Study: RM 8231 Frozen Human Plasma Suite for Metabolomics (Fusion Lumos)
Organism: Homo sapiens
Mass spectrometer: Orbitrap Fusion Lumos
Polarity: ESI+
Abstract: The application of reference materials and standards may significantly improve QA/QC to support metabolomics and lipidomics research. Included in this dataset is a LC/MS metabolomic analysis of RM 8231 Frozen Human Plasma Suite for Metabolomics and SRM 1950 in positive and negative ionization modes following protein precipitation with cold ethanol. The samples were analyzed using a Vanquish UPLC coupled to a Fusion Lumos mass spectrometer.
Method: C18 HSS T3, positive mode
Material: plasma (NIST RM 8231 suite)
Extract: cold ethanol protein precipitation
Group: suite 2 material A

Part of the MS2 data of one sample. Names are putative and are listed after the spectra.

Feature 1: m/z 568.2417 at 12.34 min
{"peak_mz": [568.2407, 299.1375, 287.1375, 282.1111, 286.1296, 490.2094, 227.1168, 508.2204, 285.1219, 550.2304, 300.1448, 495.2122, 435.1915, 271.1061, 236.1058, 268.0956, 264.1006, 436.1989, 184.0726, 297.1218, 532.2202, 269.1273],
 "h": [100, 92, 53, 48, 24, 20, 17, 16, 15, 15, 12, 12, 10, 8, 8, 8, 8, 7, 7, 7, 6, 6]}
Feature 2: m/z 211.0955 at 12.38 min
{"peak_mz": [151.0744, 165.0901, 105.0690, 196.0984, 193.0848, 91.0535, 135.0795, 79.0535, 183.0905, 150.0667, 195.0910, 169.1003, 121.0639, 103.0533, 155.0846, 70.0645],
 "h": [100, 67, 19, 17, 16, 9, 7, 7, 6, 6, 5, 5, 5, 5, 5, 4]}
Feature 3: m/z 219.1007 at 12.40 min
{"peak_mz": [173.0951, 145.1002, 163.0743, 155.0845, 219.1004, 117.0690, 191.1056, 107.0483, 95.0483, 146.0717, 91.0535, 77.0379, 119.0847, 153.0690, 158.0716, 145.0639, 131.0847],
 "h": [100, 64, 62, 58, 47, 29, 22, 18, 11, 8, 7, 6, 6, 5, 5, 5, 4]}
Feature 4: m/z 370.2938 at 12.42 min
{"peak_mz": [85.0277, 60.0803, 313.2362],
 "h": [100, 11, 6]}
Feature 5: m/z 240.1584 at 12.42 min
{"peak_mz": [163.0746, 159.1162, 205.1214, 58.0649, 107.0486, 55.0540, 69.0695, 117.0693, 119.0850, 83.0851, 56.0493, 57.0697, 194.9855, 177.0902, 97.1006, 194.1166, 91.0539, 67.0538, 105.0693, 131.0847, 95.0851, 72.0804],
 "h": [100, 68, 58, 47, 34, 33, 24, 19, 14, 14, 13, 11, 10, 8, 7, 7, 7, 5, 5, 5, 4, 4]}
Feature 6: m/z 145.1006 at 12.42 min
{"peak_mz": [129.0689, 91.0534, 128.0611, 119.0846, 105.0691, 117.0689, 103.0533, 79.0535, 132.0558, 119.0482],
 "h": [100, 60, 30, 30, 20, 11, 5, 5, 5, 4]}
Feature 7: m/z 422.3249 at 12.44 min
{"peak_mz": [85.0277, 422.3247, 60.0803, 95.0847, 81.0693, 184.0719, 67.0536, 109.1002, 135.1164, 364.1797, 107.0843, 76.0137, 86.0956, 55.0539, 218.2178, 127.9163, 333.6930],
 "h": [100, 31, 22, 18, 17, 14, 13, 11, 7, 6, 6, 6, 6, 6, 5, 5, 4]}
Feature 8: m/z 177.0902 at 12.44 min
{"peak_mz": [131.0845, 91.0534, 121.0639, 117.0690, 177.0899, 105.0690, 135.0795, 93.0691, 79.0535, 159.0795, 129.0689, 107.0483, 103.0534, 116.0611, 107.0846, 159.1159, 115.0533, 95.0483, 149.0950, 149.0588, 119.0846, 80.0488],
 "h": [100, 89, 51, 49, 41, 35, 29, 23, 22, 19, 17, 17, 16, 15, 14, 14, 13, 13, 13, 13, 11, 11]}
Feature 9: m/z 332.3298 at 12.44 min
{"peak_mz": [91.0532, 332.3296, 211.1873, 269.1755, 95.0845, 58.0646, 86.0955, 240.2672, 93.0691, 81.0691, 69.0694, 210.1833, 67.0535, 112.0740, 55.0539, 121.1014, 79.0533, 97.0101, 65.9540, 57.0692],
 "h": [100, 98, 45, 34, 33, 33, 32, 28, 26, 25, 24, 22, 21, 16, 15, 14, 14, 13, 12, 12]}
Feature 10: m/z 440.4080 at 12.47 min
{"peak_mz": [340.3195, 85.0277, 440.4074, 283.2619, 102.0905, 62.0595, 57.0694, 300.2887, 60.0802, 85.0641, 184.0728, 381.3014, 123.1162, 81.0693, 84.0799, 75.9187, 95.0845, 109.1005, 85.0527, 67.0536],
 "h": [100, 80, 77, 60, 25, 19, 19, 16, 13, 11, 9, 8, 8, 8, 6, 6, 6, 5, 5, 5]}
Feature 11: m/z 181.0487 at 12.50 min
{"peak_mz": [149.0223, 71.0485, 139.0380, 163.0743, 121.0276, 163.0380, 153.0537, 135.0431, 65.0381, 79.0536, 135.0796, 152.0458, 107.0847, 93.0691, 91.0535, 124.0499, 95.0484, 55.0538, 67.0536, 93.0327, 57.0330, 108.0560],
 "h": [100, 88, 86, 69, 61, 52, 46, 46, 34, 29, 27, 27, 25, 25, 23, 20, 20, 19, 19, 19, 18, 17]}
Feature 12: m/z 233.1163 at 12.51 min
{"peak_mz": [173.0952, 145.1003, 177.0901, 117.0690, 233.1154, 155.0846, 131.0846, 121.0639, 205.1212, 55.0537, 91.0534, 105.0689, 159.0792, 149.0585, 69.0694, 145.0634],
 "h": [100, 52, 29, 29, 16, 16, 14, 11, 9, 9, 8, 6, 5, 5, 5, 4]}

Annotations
1 (568.2417): Ion C33H34N3O6+, likely [M+H]+ of C33H33N3O6; structure open. Likely class: Tetrapyrroles and derivatives.
Assigned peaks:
227.1168 C14H15N2O+
236.1058 C16H14NO+
264.1006 C17H14NO2+
268.0956 C16H14NO3+
269.1273 C16H17N2O2+
271.1061 C15H15N2O3+
282.1111 C17H16NO3+
285.1219 C16H17N2O3+
286.1296 C16H18N2O3+•
287.1375 C16H19N2O3+
297.1218 C17H17N2O3+
299.1375 C17H19N2O3+
300.1448 C17H20N2O3+•
435.1915 C30H27O3+
436.1989 C28H26N3O2+
490.2094 C31H28N3O3+ (C2H6O3 lost)
495.2122 C32H31O5+ (CH3N3O lost)
508.2204 C31H30N3O4+ (C2H4O2 lost)
532.2202 C33H30N3O4+ (2 H2O lost)
550.2304 C33H32N3O5+ (H2O lost)
568.2407 C33H34N3O6+ (precursor)
2 (211.0955): Ion C11H15O4+, likely [M+H]+ of C11H14O4; structure open. Likely class: Phenylpropanoic acids.
Chance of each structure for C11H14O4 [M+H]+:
3-(3,5-dimethoxyphenyl)propanoic acid, COc1cc(CCC(=O)O)cc(OC)c1 0.38
not listed 0.62
Assigned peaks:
79.0535 C6H7+
91.0535 C7H7+
103.0533 C8H7+
105.0690 C8H9+
121.0639 C8H9O+ (C3H6O3 lost)
135.0795 C9H11O+ (C2H4O3 lost)
151.0744 C9H11O2+ (C2H4O2 lost)
165.0901 C10H13O2+ (CH2O2 lost)
193.0848 C11H13O3+ (H2O lost)
3 (219.1007): Composition C13H15O3+; not identified further.
Chance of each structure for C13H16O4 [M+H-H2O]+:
Ibuprofen carboxy acid, CC(Cc1ccc(C(C)C(=O)O)cc1)C(=O)O 0.30
not listed 0.70
Assigned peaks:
77.0379 C6H5+
91.0535 C7H7+
95.0483 C6H7O+
107.0483 C7H7O+
117.0690 C9H9+
119.0847 C9H11+
131.0847 C10H11+ (C3H4O3 lost)
145.0639 C10H9O+ (C3H6O2 lost)
145.1002 C11H13+ (C2H2O3 lost)
153.0690 C12H9+ (CH6O3 lost)
155.0845 C12H11+ (CH2O2 + H2O lost)
163.0743 C10H11O2+ (C3H4O lost)
173.0951 C12H13O+ (CH2O2 lost)
191.1056 C12H15O2+ (CO lost)
219.1004 C13H15O3+ (precursor)
4 (370.2938): Composition C21H40NO4+; not identified further.
Assigned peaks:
60.0803 C3H10N+
85.0277 C4H5O2+
5 (240.1584): Composition C13H22NO3+; not identified further.
Assigned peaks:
55.0540 C4H7+
57.0697 C4H9+
67.0538 C5H7+
69.0695 C5H9+
83.0851 C6H11+
91.0539 C7H7+
95.0851 C7H11+
97.1006 C7H13+
105.0693 C8H9+
107.0486 C7H7O+
117.0693 C9H9+
119.0850 C9H11+
131.0847 C10H11+
159.1162 C12H15+ (CH7NO3 lost)
163.0746 C10H11O2+ (C3H11NO lost)
177.0902 C11H13O2+ (C2H9NO lost)
194.1166 C11H16NO2+ (C2H6O lost)
205.1214 C13H17O2+ (H2O + NH3 lost)
6 (145.1006): Composition C11H13+; not identified further.
Assigned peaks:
79.0535 C6H7+ (C5H6 lost)
91.0534 C7H7+ (C4H6 lost)
103.0533 C8H7+ (C3H6 lost)
105.0691 C8H9+ (C3H4 lost)
117.0689 C9H9+ (C2H4 lost)
119.0846 C9H11+ (C2H2 lost)
129.0689 C10H9+ (CH4 lost)
7 (422.3249): Composition C25H44NO4+; not identified further.
Assigned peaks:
55.0539 C4H7+
60.0803 C3H10N+
67.0536 C5H7+
81.0693 C6H9+
85.0277 C4H5O2+
86.0956 C5H12N+
95.0847 C7H11+
107.0843 C8H11+
109.1002 C8H13+
135.1164 C10H15+
184.0719 C9H12O4+•
422.3247 C25H44NO4+ (precursor)
8 (177.0902): Composition C11H13O2+; not identified further. Possibly formed in the source.
Assigned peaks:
79.0535 C6H7+ (C5H6O2 lost)
91.0534 C7H7+ (C4H6O2 lost)
93.0691 C7H9+ (C4H4O2 lost)
95.0483 C6H7O+ (C5H6O lost)
103.0534 C8H7+ (C3H6O2 lost)
105.0690 C8H9+ (C3H4O2 lost)
107.0483 C7H7O+ (C4H6O lost)
107.0846 C8H11+ (C3H2O2 lost)
115.0533 C9H7+ (C2H6O2 lost)
116.0611 C9H8+•
117.0690 C9H9+ (C2H4O2 lost)
119.0846 C9H11+ (C2H2O2 lost)
121.0639 C8H9O+ (C3H4O lost)
129.0689 C10H9+ (CH4O2 lost)
131.0845 C10H11+ (CH2O2 lost)
135.0795 C9H11O+ (C2H2O lost)
149.0588 C9H9O2+ (C2H4 lost)
149.0950 C10H13O+ (CO lost)
159.0795 C11H11O+ (H2O lost)
177.0899 C11H13O2+ (precursor)
9 (332.3298): Composition C23H42N+; not identified further.
Assigned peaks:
55.0539 C4H7+
57.0692 C4H9+
58.0646 C3H8N+
67.0535 C5H7+
69.0694 C5H9+
79.0533 C6H7+
81.0691 C6H9+
86.0955 C5H12N+
91.0532 C7H7+
93.0691 C7H9+
95.0845 C7H11+
240.2672 C16H34N+ (C7H8 lost)
332.3296 C23H42N+ (precursor)
10 (440.4080): Ion C27H54NO3+, likely [M+H]+ of C27H53NO3; structure open.
Chance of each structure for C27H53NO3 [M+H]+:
CCCCCCCCCCCCCCCC(=O)OCCN1C(C)(C)CC(O)CC1(C)C (in silico) 0.20
not listed 0.80
Assigned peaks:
57.0694 C4H9+
60.0802 C3H10N+
62.0595 C2H8NO+
67.0536 C5H7+
81.0693 C6H9+
84.0799 C5H10N+
85.0277 C4H5O2+
85.0641 C5H9O+
95.0845 C7H11+
102.0905 C5H12NO+
109.1005 C8H13+
123.1162 C9H15+
283.2619 C18H35O2+
340.3195 C21H42NO2+
440.4074 C27H54NO3+ (precursor)
11 (181.0487): Composition C9H9O4+; not identified further.
Assigned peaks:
57.0330 C3H5O+
65.0381 C5H5+
67.0536 C5H7+
79.0536 C6H7+
91.0535 C7H7+ (C2H2O4 lost)
93.0327 C6H5O+ (C3H4O3 lost)
93.0691 C7H9+ (C2O4 lost)
95.0484 C6H7O+ (C3H2O3 lost)
108.0560 C7H8O+•
121.0276 C7H5O2+ (C2H4O2 lost)
135.0431 C8H7O2+ (CH2O2 lost)
139.0380 C7H7O3+ (C2H2O lost)
149.0223 C8H5O3+ (CH4O lost)
152.0458 C8H8O3+•
153.0537 C8H9O3+ (CO lost)
163.0380 C9H7O3+ (H2O lost)
12 (233.1163): Composition C14H17O3+; not identified further.
Assigned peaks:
55.0537 C4H7+
69.0694 C5H9+
91.0534 C7H7+
105.0689 C8H9+
117.0690 C9H9+
121.0639 C8H9O+
131.0846 C10H11+
145.0634 C10H9O+ (C4H8O2 lost)
145.1003 C11H13+ (C3H4O3 lost)
149.0585 C9H9O2+ (C5H8O lost)
155.0846 C12H11+ (C2H6O3 lost)
159.0792 C11H11O+ (C3H6O2 lost)
173.0952 C12H13O+ (C2H4O2 lost)
177.0901 C11H13O2+ (C3H4O lost)
205.1212 C13H17O2+ (CO lost)
233.1154 C14H17O3+ (precursor)
